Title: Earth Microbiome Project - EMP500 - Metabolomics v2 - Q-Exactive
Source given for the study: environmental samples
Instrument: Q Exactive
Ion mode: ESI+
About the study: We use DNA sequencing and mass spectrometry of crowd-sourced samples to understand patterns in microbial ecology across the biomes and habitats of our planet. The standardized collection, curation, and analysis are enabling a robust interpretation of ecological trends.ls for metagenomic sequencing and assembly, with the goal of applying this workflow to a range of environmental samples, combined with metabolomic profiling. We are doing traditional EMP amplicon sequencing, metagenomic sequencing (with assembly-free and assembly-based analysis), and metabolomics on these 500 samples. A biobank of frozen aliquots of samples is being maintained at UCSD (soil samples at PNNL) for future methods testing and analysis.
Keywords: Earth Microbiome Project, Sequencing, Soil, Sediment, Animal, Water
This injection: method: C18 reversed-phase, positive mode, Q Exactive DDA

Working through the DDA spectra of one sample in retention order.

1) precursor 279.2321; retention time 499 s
10-100%: [67.055 [C5H7+] / 69.070 [C5H9+] / 79.054 [C6H7+] / 81.070 [C6H9+] / 93.070 [C7H9+] / 95.085 [C7H11+] / 107.085 [C8H11+] / 109.065 [C7H9O+] / 109.101 [C8H13+] / 121.101 / 123.117 [C9H15+] / 135.117 [C10H15+] / 137.132 [C10H17+] / 279.232 [C18H31O2+ precursor]]
What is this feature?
The ion is C18H31O2+. Likely class: Fatty Acyls.

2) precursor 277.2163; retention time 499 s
10-100%: [55.055 [C4H7+] / 67.055 [C5H7+] / 79.054 [C6H7+] / 81.070 [C6H9+] / 93.070 [C7H9+] / 95.085 [C7H11+] / 107.085 [C8H11+] / 109.101 [C8H13+] / 119.085 [C9H11+] / 121.101 / 133.101 / 135.117 [C10H15+] / 149.132 [C11H17+] / 277.216 [C18H29O2+ precursor]]
Annotation?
The ion is C18H29O2+.

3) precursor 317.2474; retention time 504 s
10-100%: [67.054 [C5H7+] / 81.070 [C6H9+] / 93.070 [C7H9+] / 95.085 [C7H11+] / 105.070 [C8H9+] / 119.086 [C9H11+] / 121.101 / 133.101 / 135.117 [C10H15+] / 147.116 [C11H15+] / 161.132 [C12H17+] / 175.148 [C13H19+] / 285.220 [C20H29O+ (CH4O lost)] / 317.247 [C21H33O2+ precursor]]
Identity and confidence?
The ion is C21H33O2+.

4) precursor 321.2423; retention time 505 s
10-100%: [151.112 [C10H15O+] / 165.127 [C11H17O+] / 179.143 [C12H19O+] / 321.242 [C20H33O3+ precursor]]
0-10%: [81.070 [C6H9+] / 95.085 [C7H11+] / 107.085 [C8H11+] / 109.065 [C7H9O+] / 109.101 [C8H13+] / 123.080 [C8H11O+] / 137.096 [C9H13O+] / 265.180 [C16H25O3+ (C4H8 lost)] / 289.216 [C19H29O2+ (CH4O lost)] / 303.231 [C20H31O2+ (H2O lost)]]
Identity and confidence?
The ion is C20H33O3+.

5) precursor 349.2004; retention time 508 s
10-100%: [69.070 [C5H9+] / 81.070 [C6H9+] / 83.049 [C5H7O+] / 93.070 [C7H9+] / 95.085 [C7H11+] / 109.065 [C7H9O+] / 123.081 [C8H11O+] / 165.127 [C11H17O+] / 179.143 [C12H19O+] / 293.211 [C18H29O3+ (C2O2 lost)] / 349.200 [C20H29O5+ precursor]]
0-10%: [109.101 [C8H13+] / 121.101 / 151.112 [C10H15O+]]
Which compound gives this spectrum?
Tentative composition C20H29O5+. May be an in-source fragment.
